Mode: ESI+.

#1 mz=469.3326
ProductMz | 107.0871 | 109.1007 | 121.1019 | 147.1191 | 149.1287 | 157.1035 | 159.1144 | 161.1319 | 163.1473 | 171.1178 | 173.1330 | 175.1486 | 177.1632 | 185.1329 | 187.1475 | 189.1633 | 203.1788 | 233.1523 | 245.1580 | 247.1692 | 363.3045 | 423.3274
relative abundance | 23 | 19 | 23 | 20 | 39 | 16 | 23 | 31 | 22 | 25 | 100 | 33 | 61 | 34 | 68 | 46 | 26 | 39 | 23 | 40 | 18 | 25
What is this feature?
Composition C30H45O4+; not identified further. Likely class: Prenol lipids. Retention time: 568 s.
Peaks:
- m/z 109.1007 C8H13+
- m/z 121.1019 C9H13+
- m/z 161.1319 C12H17+
- m/z 163.1473 C12H19+
- m/z 171.1178 C13H15+
- m/z 173.1330 C13H17+
- m/z 175.1486 C13H19+
- m/z 177.1632 C13H21+
- m/z 185.1329 C14H17+
- m/z 187.1475 C14H19+
- m/z 189.1633 C14H21+
- m/z 203.1788 C15H23+
- m/z 233.1523 C15H21O2+
- m/z 247.1692 C16H23O2+
- m/z 363.3045 C27H39+
- m/z 423.3274 C29H43O2+ (CH2O2 lost)

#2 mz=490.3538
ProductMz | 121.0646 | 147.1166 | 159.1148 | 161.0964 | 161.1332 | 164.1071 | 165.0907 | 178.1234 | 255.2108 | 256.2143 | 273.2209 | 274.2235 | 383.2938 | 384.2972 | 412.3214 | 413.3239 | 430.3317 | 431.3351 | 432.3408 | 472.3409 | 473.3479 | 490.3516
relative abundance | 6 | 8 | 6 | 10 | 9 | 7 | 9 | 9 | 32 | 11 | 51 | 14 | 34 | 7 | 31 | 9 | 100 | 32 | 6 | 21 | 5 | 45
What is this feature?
Likely formula C29H47NO5 ([M+H]+, ion C29H48NO5+). Likely class: Steroids and steroid derivatives. Retention time: 405 s.
Peaks:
- m/z 121.0646 C8H9O+
- m/z 147.1166 C11H15+
- m/z 161.0964 C11H13O+
- m/z 161.1332 C12H17+
- m/z 164.1071 C10H14NO+
- m/z 165.0907 C10H13O2+
- m/z 178.1234 C11H16NO+
- m/z 255.2108 C19H27+
- m/z 273.2209 C19H29O+
- m/z 383.2938 C26H39O2+
- m/z 412.3214 C27H42NO2+ (C2H6O3 lost)
- m/z 430.3317 C27H44NO3+ (C2H4O2 lost)
- m/z 472.3409 C29H46NO4+ (H2O lost)
- m/z 490.3516 precursor
Chance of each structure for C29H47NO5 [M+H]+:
- CC(=O)OC1CC(CO)CNC12OC1CC3C4CCC5CC(O)CCC5(C)C4CCC3(C)C1C2C (in silico): 15%
- CC(=O)OC1CCC2(C)C(CCC3C2CCC2(C)C3CC3OC4(NCC(CO)CC4O)C(C)C32)C1 (in silico): 3%
- other: 82%

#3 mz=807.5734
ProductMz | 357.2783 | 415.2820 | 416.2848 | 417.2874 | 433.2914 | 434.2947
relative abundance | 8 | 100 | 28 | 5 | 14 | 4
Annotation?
Composition C48H80NaO8+; not identified further. Retention time: 505 s.

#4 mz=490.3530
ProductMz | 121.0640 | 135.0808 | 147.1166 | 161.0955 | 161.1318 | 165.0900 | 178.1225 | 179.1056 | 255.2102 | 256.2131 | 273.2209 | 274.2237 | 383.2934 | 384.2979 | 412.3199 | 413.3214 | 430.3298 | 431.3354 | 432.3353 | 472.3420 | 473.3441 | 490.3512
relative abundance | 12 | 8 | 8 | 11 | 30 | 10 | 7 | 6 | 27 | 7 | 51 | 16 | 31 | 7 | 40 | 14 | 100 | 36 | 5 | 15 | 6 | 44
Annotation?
Likely formula C29H47NO5 ([M+H]+, ion C29H48NO5+). Retention time: 372 s.
Peaks:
- m/z 121.0640 C8H9O+
- m/z 135.0808 C9H11O+
- m/z 147.1166 C11H15+
- m/z 161.0955 C11H13O+
- m/z 161.1318 C12H17+
- m/z 165.0900 C10H13O2+
- m/z 178.1225 C11H16NO+
- m/z 179.1056 C11H15O2+
- m/z 255.2102 C19H27+
- m/z 273.2209 C19H29O+
- m/z 383.2934 C26H39O2+
- m/z 412.3199 C27H42NO2+ (C2H6O3 lost)
- m/z 430.3298 C27H44NO3+ (C2H4O2 lost)
- m/z 472.3420 C29H46NO4+ (H2O lost)
- m/z 490.3512 precursor
Chance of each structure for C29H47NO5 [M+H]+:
- CC(=O)OC1CC(CO)CNC12OC1CC3C4CCC5CC(O)CCC5(C)C4CCC3(C)C1C2C (in silico): 15%
- CC(=O)OC1CCC2(C)C(CCC3C2CCC2(C)C3CC3OC4(NCC(CO)CC4O)C(C)C32)C1 (in silico): 3%
- other: 82%

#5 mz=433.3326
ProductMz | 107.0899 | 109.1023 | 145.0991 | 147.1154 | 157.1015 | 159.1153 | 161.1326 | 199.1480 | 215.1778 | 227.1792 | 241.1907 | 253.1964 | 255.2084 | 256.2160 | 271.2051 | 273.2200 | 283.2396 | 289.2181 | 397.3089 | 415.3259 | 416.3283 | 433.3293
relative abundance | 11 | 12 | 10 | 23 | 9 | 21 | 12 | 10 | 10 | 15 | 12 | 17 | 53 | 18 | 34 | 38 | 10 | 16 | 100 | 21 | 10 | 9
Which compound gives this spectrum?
Composition C27H45O4+; not identified further. Retention time: 572 s.
Peaks:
- m/z 147.1154 C11H15+
- m/z 157.1015 C12H13+
- m/z 161.1326 C12H17+
- m/z 199.1480 C15H19+
- m/z 215.1778 C16H23+
- m/z 227.1792 C17H23+
- m/z 255.2084 C19H27+
- m/z 271.2051 C19H27O+
- m/z 273.2200 C19H29O+
- m/z 283.2396 C21H31+
- m/z 397.3089 C27H41O2+ (2 H2O lost)
- m/z 433.3293 precursor
Chance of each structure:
- CC1CCC(C(C)C2CCC3C4CCC5CC(O)CCC5(C)C4CC(O)C23C)OC1=O as [M+H]+: 7%
- CC(CCCC(C)C1C(O)CC2C3C(O)CC4CC(O)CCC4(C)C3CCC21C)C(=O)O as [M+H-H2O]+: 5%
- other: 88%

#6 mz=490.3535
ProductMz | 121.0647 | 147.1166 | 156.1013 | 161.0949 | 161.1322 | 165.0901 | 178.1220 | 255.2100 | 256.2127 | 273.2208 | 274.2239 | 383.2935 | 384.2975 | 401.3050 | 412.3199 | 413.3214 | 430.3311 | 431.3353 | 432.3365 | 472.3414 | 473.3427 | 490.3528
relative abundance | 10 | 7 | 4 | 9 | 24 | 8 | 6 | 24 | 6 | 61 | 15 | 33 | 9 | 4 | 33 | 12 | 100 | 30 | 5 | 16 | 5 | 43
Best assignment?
Likely formula C29H47NO5 ([M+H]+, ion C29H48NO5+). Likely class: Steroids and steroid derivatives. Retention time: 370 s.
Peaks:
- m/z 121.0647 C8H9O+
- m/z 147.1166 C11H15+
- m/z 156.1013 C8H14NO2+
- m/z 161.0949 C11H13O+
- m/z 161.1322 C12H17+
- m/z 165.0901 C10H13O2+
- m/z 178.1220 C11H16NO+
- m/z 255.2100 C19H27+
- m/z 273.2208 C19H29O+
- m/z 383.2935 C26H39O2+
- m/z 401.3050 C26H41O3+ (C3H7NO2 lost)
- m/z 412.3199 C27H42NO2+ (C2H6O3 lost)
- m/z 430.3311 C27H44NO3+ (C2H4O2 lost)
- m/z 472.3414 C29H46NO4+ (H2O lost)
- m/z 490.3528 precursor
Chance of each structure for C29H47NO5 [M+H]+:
- CC(=O)OC1CC(CO)CNC12OC1CC3C4CCC5CC(O)CCC5(C)C4CCC3(C)C1C2C (in silico): 15%
- CC(=O)OC1CCC2(C)C(CCC3C2CCC2(C)C3CC3OC4(NCC(CO)CC4O)C(C)C32)C1 (in silico): 3%
- other: 82%

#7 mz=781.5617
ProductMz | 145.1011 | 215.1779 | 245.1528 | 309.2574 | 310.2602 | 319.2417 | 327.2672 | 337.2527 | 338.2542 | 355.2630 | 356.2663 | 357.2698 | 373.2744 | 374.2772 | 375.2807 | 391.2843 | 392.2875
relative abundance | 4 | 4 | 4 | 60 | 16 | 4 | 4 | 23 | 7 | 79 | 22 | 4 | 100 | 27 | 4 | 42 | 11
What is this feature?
Composition C48H77O8+; not identified further. Retention time: 474 s.
Peaks:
- m/z 145.1011 C11H13+
- m/z 215.1779 C16H23+
- m/z 309.2574 C23H33+
- m/z 327.2672 C23H35O+
- m/z 337.2527 C24H33O+
- m/z 355.2630 C24H35O2+
- m/z 373.2744 C24H37O3+
- m/z 391.2843 C24H39O4+

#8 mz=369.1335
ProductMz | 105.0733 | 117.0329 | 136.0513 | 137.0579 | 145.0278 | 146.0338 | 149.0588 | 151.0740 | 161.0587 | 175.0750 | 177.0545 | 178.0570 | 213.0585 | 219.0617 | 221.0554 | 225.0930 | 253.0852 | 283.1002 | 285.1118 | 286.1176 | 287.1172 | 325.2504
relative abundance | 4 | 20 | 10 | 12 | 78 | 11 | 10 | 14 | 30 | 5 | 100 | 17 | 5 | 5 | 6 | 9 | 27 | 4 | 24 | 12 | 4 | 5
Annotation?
Level 3: C21H20O6 | [M+H]+ | curcumin or isomer | C(C(=O)C=Cc1ccc(O)c(OC)c1)C(=O)C=Cc1ccc(O)c(OC)c1 Could also be COc1cc(C=CC(=O)C=C(O)C=Cc2ccc(O)c(OC)c2)ccc1O. Class: Phenylpropanoids and polyketides / Diarylheptanoids. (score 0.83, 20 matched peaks). Retention time: 479 s.
Peaks:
- m/z 117.0329 C8H5O+
- m/z 145.0278 C9H5O2+
- m/z 149.0588 C9H9O2+
- m/z 151.0740 C9H11O2+
- m/z 161.0587 C10H9O2+
- m/z 175.0750 C11H11O2+
- m/z 177.0545 C10H9O3+
- m/z 253.0852 C16H13O3+
- m/z 285.1118 C17H17O4+ (C4H4O2 lost)

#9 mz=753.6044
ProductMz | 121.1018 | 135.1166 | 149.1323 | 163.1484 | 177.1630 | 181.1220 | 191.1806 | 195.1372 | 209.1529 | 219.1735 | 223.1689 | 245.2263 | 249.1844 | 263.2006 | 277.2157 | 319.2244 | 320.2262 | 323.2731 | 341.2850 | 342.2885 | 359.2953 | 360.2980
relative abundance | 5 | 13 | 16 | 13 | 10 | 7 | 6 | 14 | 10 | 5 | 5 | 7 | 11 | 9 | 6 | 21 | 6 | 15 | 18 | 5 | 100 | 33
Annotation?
Composition C48H81O6+; not identified further. Likely class: Steroids and steroid derivatives. Retention time: 604 s.
Peaks:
- m/z 121.1018 C9H13+
- m/z 135.1166 C10H15+
- m/z 149.1323 C11H17+
- m/z 163.1484 C12H19+
- m/z 177.1630 C13H21+
- m/z 181.1220 C11H17O2+
- m/z 191.1806 C14H23+
- m/z 195.1372 C12H19O2+
- m/z 209.1529 C13H21O2+
- m/z 219.1735 C15H23O+
- m/z 223.1689 C14H23O2+
- m/z 245.2263 C18H29+
- m/z 249.1844 C16H25O2+
- m/z 263.2006 C17H27O2+
- m/z 277.2157 C18H29O2+
- m/z 319.2244 C20H31O3+
- m/z 323.2731 C24H35+
- m/z 341.2850 C24H37O+
- m/z 359.2953 C24H39O2+

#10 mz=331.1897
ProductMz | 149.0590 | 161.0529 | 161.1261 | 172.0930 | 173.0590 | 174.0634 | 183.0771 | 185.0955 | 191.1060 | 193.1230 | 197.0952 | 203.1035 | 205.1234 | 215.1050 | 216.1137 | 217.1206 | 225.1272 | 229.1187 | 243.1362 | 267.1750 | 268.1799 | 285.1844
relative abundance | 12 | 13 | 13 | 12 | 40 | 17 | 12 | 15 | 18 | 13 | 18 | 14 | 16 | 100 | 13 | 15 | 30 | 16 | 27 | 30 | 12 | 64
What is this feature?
Tentative: carnosol (C20H26O4, [M+H]+), CC(C)c1cc2c(c(O)c1O)C13CCCC(C)(C)C1CC2OC3=O, or a close isomer. Retention time: 521 s.
Peaks:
- m/z 149.0590 C9H9O2+
- m/z 173.0590 C11H9O2+
- m/z 185.0955 C13H13O+
- m/z 191.1060 C12H15O2+
- m/z 197.0952 C14H13O+
- m/z 205.1234 C13H17O2+
- m/z 215.1050 C14H15O2+
- m/z 216.1137 C14H16O2+•
- m/z 217.1206 C14H17O2+
- m/z 225.1272 C16H17O+
- m/z 243.1362 C16H19O2+ (C4H8O2 lost)
- m/z 267.1750 C19H23O+ (CH2O2 + H2O lost)
- m/z 285.1844 C19H25O2+ (CH2O2 lost)

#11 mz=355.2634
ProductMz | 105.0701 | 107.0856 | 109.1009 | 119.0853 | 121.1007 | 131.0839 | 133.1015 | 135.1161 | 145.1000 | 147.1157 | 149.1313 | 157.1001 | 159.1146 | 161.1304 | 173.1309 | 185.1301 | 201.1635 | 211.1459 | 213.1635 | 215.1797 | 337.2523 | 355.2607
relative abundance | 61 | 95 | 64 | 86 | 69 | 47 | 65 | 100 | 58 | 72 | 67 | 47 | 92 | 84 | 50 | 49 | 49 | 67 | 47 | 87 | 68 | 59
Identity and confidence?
Composition C24H35O2+; not identified further. Possibly formed in the source. Retention time: 509 s.
Peaks:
- m/z 105.0701 C8H9+
- m/z 107.0856 C8H11+
- m/z 109.1009 C8H13+
- m/z 119.0853 C9H11+
- m/z 121.1007 C9H13+
- m/z 133.1015 C10H13+
- m/z 135.1161 C10H15+
- m/z 145.1000 C11H13+
- m/z 147.1157 C11H15+
- m/z 149.1313 C11H17+
- m/z 157.1001 C12H13+
- m/z 201.1635 C15H21+
- m/z 213.1635 C16H21+
- m/z 215.1797 C16H23+
- m/z 337.2523 C24H33O+ (H2O lost)
- m/z 355.2607 precursor

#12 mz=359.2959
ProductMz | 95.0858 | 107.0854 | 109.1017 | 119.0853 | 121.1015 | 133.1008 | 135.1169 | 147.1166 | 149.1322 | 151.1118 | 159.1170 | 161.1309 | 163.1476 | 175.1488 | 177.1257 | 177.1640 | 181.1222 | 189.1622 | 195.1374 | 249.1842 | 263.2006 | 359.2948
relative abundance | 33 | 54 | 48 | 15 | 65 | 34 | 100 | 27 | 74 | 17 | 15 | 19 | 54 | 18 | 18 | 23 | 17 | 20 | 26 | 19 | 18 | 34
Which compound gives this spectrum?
Composition C24H39O2+; not identified further. Likely class: Steroids and steroid derivatives. Retention time: 603 s.
Peaks:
- m/z 95.0858 C7H11+
- m/z 107.0854 C8H11+
- m/z 109.1017 C8H13+
- m/z 119.0853 C9H11+
- m/z 121.1015 C9H13+
- m/z 133.1008 C10H13+
- m/z 135.1169 C10H15+
- m/z 147.1166 C11H15+
- m/z 149.1322 C11H17+
- m/z 151.1118 C10H15O+
- m/z 159.1170 C12H15+
- m/z 163.1476 C12H19+
- m/z 175.1488 C13H19+
- m/z 177.1640 C13H21+
- m/z 181.1222 C11H17O2+
- m/z 189.1622 C14H21+
- m/z 195.1374 C12H19O2+
- m/z 249.1842 C16H25O2+
- m/z 263.2006 C17H27O2+ (C7H12 lost)
- m/z 359.2948 precursor

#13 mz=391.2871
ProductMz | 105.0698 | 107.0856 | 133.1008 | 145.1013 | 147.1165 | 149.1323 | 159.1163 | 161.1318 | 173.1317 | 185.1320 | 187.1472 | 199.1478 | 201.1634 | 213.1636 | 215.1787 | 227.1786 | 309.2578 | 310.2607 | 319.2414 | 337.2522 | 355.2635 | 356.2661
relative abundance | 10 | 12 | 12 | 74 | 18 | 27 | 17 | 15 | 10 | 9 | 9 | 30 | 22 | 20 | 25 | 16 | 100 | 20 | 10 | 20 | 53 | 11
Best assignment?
12-Ketolithocholic acid, C24H38O4, [M+H]+, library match (level 2). SMILES CC(CCC(=O)O)C1CCC2C3CCC4CC(O)CCC4(C)C3CC(=O)C12C. Belongs to Steroids and steroid derivatives. Retention time: 474 s.
Peaks:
- m/z 105.0698 C8H9+
- m/z 107.0856 C8H11+
- m/z 133.1008 C10H13+
- m/z 145.1013 C11H13+
- m/z 147.1165 C11H15+
- m/z 149.1323 C11H17+
- m/z 159.1163 C12H15+
- m/z 161.1318 C12H17+
- m/z 173.1317 C13H17+
- m/z 185.1320 C14H17+
- m/z 187.1472 C14H19+
- m/z 199.1478 C15H19+
- m/z 201.1634 C15H21+
- m/z 213.1636 C16H21+
- m/z 215.1787 C16H23+
- m/z 227.1786 C17H23+
- m/z 309.2578 C23H33+ (CH6O4 lost)
- m/z 319.2414 C24H31+ (H8O4 lost)
- m/z 337.2522 C24H33O+ (3 H2O lost)
- m/z 355.2635 C24H35O2+ (2 H2O lost)

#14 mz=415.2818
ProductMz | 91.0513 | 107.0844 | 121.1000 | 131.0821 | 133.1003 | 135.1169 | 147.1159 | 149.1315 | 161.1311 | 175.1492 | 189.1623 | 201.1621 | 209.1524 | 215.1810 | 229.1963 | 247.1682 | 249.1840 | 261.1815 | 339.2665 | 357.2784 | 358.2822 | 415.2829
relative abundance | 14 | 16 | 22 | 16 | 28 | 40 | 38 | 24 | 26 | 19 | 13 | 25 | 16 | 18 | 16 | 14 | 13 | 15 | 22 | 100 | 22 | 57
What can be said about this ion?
C24H40O4, [M+Na]+: ChenoDeoxyCholic acid or an isomer (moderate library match). CC(CCC(=O)O)C1CCC2C3C(O)CC4CC(O)CCC4(C)C3CCC12C The isomer CC(CCC(=O)O)C1CCC2C3CCC4C(O)C(O)CCC4(C)C3CCC12C fits about as well. Retention time: 468 s.
Peaks:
- m/z 107.0844 C8H11+
- m/z 121.1000 C9H13+
- m/z 133.1003 C10H13+
- m/z 135.1169 C10H15+
- m/z 147.1159 C11H15+
- m/z 149.1315 C11H17+
- m/z 161.1311 C12H17+
- m/z 229.1963 C17H25+
- m/z 261.1815 C15H26NaO2+
- m/z 415.2829 precursor

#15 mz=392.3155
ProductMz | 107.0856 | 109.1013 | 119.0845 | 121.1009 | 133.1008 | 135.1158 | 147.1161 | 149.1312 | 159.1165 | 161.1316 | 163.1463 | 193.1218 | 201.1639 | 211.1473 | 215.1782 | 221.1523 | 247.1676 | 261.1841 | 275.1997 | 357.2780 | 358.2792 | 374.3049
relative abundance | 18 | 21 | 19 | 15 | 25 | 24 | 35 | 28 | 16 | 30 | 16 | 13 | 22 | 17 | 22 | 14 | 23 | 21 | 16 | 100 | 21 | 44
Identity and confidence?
Composition C24H42NO3+; not identified further. Likely class: Steroids and steroid derivatives. Retention time: 389 s.
Peaks:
- m/z 107.0856 C8H11+
- m/z 109.1013 C8H13+
- m/z 119.0845 C9H11+
- m/z 121.1009 C9H13+
- m/z 133.1008 C10H13+
- m/z 135.1158 C10H15+
- m/z 147.1161 C11H15+
- m/z 149.1312 C11H17+
- m/z 159.1165 C12H15+
- m/z 161.1316 C12H17+
- m/z 193.1218 C12H17O2+
- m/z 201.1639 C15H21+
- m/z 211.1473 C16H19+
- m/z 215.1782 C16H23+
- m/z 221.1523 C14H21O2+
- m/z 247.1676 C16H23O2+
- m/z 261.1841 C17H25O2+
- m/z 275.1997 C18H27O2+
- m/z 357.2780 C24H37O2+ (H2O + NH3 lost)
- m/z 374.3049 C24H40NO2+ (H2O lost)

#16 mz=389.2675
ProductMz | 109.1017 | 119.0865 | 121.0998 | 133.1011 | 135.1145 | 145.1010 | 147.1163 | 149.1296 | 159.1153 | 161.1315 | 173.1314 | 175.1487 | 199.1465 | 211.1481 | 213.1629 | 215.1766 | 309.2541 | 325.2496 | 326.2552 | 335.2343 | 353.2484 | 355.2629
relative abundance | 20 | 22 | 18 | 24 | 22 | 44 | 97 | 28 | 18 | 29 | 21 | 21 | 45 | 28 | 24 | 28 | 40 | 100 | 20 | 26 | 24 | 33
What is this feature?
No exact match. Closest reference: 12-Ketolithocholic acid, CC(CCC(=O)O)C1CCC2C3CCC4CC(O)CCC4(C)C3CC(=O)C12C ([M+H-H2O]+ 373.2737), shifted by +15.9949 (+O). That gives C24H37O4+. The formula is firmer than the structure. Retention time: 486 s.
Peaks:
- m/z 109.1017 C8H13+
- m/z 119.0865 C9H11+
- m/z 133.1011 C10H13+
- m/z 145.1010 C11H13+
- m/z 147.1163 C11H15+
- m/z 161.1315 C12H17+
- m/z 173.1314 C13H17+
- m/z 175.1487 C13H19+
- m/z 199.1465 C15H19+
- m/z 211.1481 C16H19+
- m/z 213.1629 C16H21+
- m/z 325.2496 C23H33O+ (CH2O2 + H2O lost)
- m/z 335.2343 C24H31O+ (3 H2O lost)
- m/z 353.2484 C24H33O2+ (2 H2O lost)

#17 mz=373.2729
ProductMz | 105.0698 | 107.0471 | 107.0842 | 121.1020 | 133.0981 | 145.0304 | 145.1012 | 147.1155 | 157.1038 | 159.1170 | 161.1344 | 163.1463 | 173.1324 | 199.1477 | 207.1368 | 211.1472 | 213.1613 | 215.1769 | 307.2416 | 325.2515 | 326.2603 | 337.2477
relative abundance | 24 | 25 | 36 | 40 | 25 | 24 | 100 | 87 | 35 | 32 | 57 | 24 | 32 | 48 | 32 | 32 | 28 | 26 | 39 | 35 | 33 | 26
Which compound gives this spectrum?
Composition C24H37O3+; not identified further. Likely class: Steroids and steroid derivatives. Retention time: 480 s.
Peaks:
- m/z 105.0698 C8H9+
- m/z 107.0842 C8H11+
- m/z 121.1020 C9H13+
- m/z 145.1012 C11H13+
- m/z 147.1155 C11H15+
- m/z 159.1170 C12H15+
- m/z 173.1324 C13H17+
- m/z 199.1477 C15H19+
- m/z 207.1368 C13H19O2+
- m/z 211.1472 C16H19+
- m/z 307.2416 C23H31+ (CH6O3 lost)
- m/z 325.2515 C23H33O+ (CH4O2 lost)
- m/z 326.2603 C23H34O+•
Chance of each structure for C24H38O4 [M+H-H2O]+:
- 12-Ketolithocholic acid, CC(CCC(=O)O)C1CCC2C3CCC4CC(O)CCC4(C)C3CC(=O)C12C: 18%
- 3a,7k-chenodeoxy-cholic-acid, CC(CCC(=O)O)C1CCC2C3C(=O)CC4CC(O)CCC4(C)C3CCC12C: 7%
- CC(CCC(=O)O)C1CCC2C3CC(=O)C4CC(O)CCC4(C)C3CCC12C: 4%
- other: 71%

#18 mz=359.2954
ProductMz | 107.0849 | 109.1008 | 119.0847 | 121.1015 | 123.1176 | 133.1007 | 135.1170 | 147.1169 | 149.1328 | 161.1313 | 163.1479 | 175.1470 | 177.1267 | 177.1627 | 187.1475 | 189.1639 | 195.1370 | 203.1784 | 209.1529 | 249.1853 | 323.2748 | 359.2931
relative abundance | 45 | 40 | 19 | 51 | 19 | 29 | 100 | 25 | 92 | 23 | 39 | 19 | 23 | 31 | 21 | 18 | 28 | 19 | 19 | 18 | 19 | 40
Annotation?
[M+H-H2O]+, C24H40O3, OC(=O)CCC(C)C1CCC2C3CCC4CC(O)CCC4(C)C3CCC12C, Lithocholic acid [level 2]. Compound class: Steroids and steroid derivatives. Retention time: 590 s.
Peaks:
- m/z 107.0849 C8H11+
- m/z 109.1008 C8H13+
- m/z 119.0847 C9H11+
- m/z 121.1015 C9H13+
- m/z 123.1176 C9H15+
- m/z 133.1007 C10H13+
- m/z 135.1170 C10H15+
- m/z 147.1169 C11H15+
- m/z 149.1328 C11H17+
- m/z 161.1313 C12H17+
- m/z 163.1479 C12H19+
- m/z 175.1470 C13H19+
- m/z 177.1267 C12H17O+
- m/z 177.1627 C13H21+
- m/z 187.1475 C14H19+
- m/z 189.1639 C14H21+
- m/z 195.1370 C12H19O2+
- m/z 203.1784 C15H23+
- m/z 209.1529 C13H21O2+
- m/z 249.1853 C16H25O2+
- m/z 323.2748 C24H35+ (2 H2O lost)
- m/z 359.2931 precursor

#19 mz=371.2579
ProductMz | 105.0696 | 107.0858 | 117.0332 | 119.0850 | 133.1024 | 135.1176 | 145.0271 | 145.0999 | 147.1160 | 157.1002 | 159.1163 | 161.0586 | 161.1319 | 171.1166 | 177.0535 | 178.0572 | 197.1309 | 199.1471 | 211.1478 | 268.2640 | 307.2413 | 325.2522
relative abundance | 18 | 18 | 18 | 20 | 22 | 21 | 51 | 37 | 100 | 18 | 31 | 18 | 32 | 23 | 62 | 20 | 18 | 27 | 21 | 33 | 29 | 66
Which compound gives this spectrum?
Composition C24H35O3+; not identified further. Retention time: 482 s.
Peaks:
- m/z 105.0696 C8H9+
- m/z 107.0858 C8H11+
- m/z 117.0332 C8H5O+
- m/z 119.0850 C9H11+
- m/z 135.1176 C10H15+
- m/z 145.0271 C9H5O2+
- m/z 145.0999 C11H13+
- m/z 147.1160 C11H15+
- m/z 157.1002 C12H13+
- m/z 159.1163 C12H15+
- m/z 161.0586 C10H9O2+
- m/z 161.1319 C12H17+
- m/z 171.1166 C13H15+
- m/z 177.0535 C10H9O3+
- m/z 197.1309 C15H17+
- m/z 199.1471 C15H19+
- m/z 211.1478 C16H19+
- m/z 307.2413 C23H31+ (CH2O2 + H2O lost)
- m/z 325.2522 C23H33O+ (CH2O2 lost)

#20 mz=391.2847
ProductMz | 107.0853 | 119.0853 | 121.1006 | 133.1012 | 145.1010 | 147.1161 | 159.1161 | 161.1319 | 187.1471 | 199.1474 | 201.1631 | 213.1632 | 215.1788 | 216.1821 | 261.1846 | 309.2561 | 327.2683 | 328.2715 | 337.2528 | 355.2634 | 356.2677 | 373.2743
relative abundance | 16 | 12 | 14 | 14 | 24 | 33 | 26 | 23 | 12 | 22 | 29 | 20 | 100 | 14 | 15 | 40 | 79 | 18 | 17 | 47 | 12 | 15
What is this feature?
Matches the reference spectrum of 12-Ketolithocholic acid. Formula C24H38O4, ion [M+H]+, structure CC(CCC(=O)O)C1CCC2C3CCC4CC(O)CCC4(C)C3CC(=O)C12C. (Lipids and lipid-like molecules > Steroids and steroid derivatives). Retention time: 445 s.
Peaks:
- m/z 107.0853 C8H11+
- m/z 119.0853 C9H11+
- m/z 121.1006 C9H13+
- m/z 133.1012 C10H13+
- m/z 145.1010 C11H13+
- m/z 147.1161 C11H15+
- m/z 159.1161 C12H15+
- m/z 161.1319 C12H17+
- m/z 187.1471 C14H19+
- m/z 199.1474 C15H19+
- m/z 201.1631 C15H21+
- m/z 213.1632 C16H21+
- m/z 215.1788 C16H23+
- m/z 261.1846 C17H25O2+
- m/z 309.2561 C23H33+ (CH6O4 lost)
- m/z 327.2683 C23H35O+ (CH2O2 + H2O lost)
- m/z 337.2528 C24H33O+ (3 H2O lost)
- m/z 355.2634 C24H35O2+ (2 H2O lost)
- m/z 373.2743 C24H37O3+ (H2O lost)

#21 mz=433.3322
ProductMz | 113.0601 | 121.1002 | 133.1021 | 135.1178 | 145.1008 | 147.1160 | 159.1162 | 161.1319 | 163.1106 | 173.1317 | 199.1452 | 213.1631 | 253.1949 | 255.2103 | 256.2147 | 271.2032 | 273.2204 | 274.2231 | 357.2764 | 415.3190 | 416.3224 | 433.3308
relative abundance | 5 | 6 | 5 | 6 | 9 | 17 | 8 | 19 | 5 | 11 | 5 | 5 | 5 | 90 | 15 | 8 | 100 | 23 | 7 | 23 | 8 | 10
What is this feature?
Composition C27H45O4+; not identified further. Retention time: 595 s.
Peaks:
- m/z 113.0601 C6H9O2+
- m/z 121.1002 C9H13+
- m/z 133.1021 C10H13+
- m/z 135.1178 C10H15+
- m/z 145.1008 C11H13+
- m/z 147.1160 C11H15+
- m/z 159.1162 C12H15+
- m/z 161.1319 C12H17+
- m/z 163.1106 C11H15O+
- m/z 173.1317 C13H17+
- m/z 213.1631 C16H21+
- m/z 255.2103 C19H27+
- m/z 271.2032 C19H27O+
- m/z 273.2204 C19H29O+
- m/z 357.2764 C24H37O2+ (C3H8O2 lost)
- m/z 415.3190 C27H43O3+ (H2O lost)
- m/z 433.3308 precursor

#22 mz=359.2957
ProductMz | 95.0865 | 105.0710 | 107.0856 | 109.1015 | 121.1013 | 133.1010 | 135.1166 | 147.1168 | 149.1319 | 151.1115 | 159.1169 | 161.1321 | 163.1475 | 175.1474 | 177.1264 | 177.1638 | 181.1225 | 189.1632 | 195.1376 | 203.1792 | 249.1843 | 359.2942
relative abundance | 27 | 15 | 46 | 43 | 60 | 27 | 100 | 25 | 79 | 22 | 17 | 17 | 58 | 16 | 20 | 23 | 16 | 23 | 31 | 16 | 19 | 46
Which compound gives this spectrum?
Composition C24H39O2+; not identified further. Likely class: Steroids and steroid derivatives. Retention time: 602 s.
Peaks:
- m/z 95.0865 C7H11+
- m/z 107.0856 C8H11+
- m/z 109.1015 C8H13+
- m/z 121.1013 C9H13+
- m/z 133.1010 C10H13+
- m/z 135.1166 C10H15+
- m/z 147.1168 C11H15+
- m/z 149.1319 C11H17+
- m/z 151.1115 C10H15O+
- m/z 159.1169 C12H15+
- m/z 161.1321 C12H17+
- m/z 163.1475 C12H19+
- m/z 175.1474 C13H19+
- m/z 177.1264 C12H17O+
- m/z 177.1638 C13H21+
- m/z 181.1225 C11H17O2+
- m/z 189.1632 C14H21+
- m/z 195.1376 C12H19O2+
- m/z 203.1792 C15H23+
- m/z 249.1843 C16H25O2+
- m/z 359.2942 precursor

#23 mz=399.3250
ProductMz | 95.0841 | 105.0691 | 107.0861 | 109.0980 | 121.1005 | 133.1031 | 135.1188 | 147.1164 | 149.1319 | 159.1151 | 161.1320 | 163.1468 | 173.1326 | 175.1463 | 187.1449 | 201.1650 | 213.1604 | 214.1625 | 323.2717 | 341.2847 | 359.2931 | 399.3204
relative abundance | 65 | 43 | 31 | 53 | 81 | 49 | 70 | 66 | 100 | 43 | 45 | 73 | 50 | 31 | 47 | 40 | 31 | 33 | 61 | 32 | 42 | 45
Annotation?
Composition C27H43O2+; not identified further. Likely class: Steroids and steroid derivatives. Retention time: 607 s.
Peaks:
- m/z 105.0691 C8H9+
- m/z 107.0861 C8H11+
- m/z 121.1005 C9H13+
- m/z 147.1164 C11H15+
- m/z 149.1319 C11H17+
- m/z 161.1320 C12H17+
- m/z 163.1468 C12H19+
- m/z 173.1326 C13H17+
- m/z 201.1650 C15H21+
- m/z 323.2717 C24H35+ (C3H8O2 lost)
- m/z 341.2847 C24H37O+ (C3H6O lost)
- m/z 359.2931 C24H39O2+ (C3H4 lost)
- m/z 399.3204 precursor

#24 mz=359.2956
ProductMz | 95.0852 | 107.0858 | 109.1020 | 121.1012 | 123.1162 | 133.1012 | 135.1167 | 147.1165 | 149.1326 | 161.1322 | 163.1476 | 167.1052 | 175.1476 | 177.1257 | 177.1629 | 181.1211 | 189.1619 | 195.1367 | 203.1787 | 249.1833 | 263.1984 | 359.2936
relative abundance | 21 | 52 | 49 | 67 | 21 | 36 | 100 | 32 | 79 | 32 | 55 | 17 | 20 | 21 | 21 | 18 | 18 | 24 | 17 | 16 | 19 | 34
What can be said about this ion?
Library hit: Lithocholic acid; C24H40O3; [M+H-H2O]+; CC(CCC(=O)O)C1CCC2C3CCC4CC(O)CCC4(C)C3CCC12C. Belongs to Lipids and lipid-like molecules / Steroids and steroid derivatives. Retention time: 592 s.
Peaks:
- m/z 95.0852 C7H11+
- m/z 107.0858 C8H11+
- m/z 109.1020 C8H13+
- m/z 121.1012 C9H13+
- m/z 123.1162 C9H15+
- m/z 133.1012 C10H13+
- m/z 135.1167 C10H15+
- m/z 147.1165 C11H15+
- m/z 149.1326 C11H17+
- m/z 161.1322 C12H17+
- m/z 163.1476 C12H19+
- m/z 167.1052 C10H15O2+
- m/z 175.1476 C13H19+
- m/z 177.1629 C13H21+
- m/z 181.1211 C11H17O2+
- m/z 195.1367 C12H19O2+
- m/z 203.1787 C15H23+
- m/z 249.1833 C16H25O2+
- m/z 263.1984 C17H27O2+ (C7H12 lost)
- m/z 359.2936 precursor

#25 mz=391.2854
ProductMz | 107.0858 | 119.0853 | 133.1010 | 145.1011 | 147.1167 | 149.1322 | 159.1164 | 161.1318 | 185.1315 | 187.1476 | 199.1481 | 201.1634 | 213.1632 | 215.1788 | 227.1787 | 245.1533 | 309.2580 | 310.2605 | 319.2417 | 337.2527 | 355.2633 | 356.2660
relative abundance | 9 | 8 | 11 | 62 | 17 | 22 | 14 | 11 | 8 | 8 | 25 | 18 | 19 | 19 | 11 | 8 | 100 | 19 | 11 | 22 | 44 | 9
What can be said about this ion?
Level 2: 12-Ketolithocholic acid | C24H38O4 | [M+H]+ | C1C(O)CCC2(C)C1CCC1C2CC(=O)C2(C)C(C(C)CCC(=O)O)CCC12. Retention time: 472 s.
Peaks:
- m/z 107.0858 C8H11+
- m/z 119.0853 C9H11+
- m/z 133.1010 C10H13+
- m/z 145.1011 C11H13+
- m/z 147.1167 C11H15+
- m/z 149.1322 C11H17+
- m/z 159.1164 C12H15+
- m/z 161.1318 C12H17+
- m/z 185.1315 C14H17+
- m/z 187.1476 C14H19+
- m/z 199.1481 C15H19+
- m/z 201.1634 C15H21+
- m/z 213.1632 C16H21+
- m/z 215.1788 C16H23+
- m/z 227.1787 C17H23+
- m/z 245.1533 C16H21O2+
- m/z 309.2580 C23H33+ (CH6O4 lost)
- m/z 319.2417 C24H31+ (H8O4 lost)
- m/z 337.2527 C24H33O+ (3 H2O lost)
- m/z 355.2633 C24H35O2+ (2 H2O lost)

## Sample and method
Organisms in the study include: Homo sapiens, Rattus norvegicus
Acquired on: maXis
Preparation in this study: Stool extracts, C18 reversed-phase UHPLC, Bruker maXis Impact QTOF, positive polarity LC-MS/MS.
Method: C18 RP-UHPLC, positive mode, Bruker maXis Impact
Material: stool
Dataset: Global Stool Dataset - C18-LC-MS/MS Positive polarity
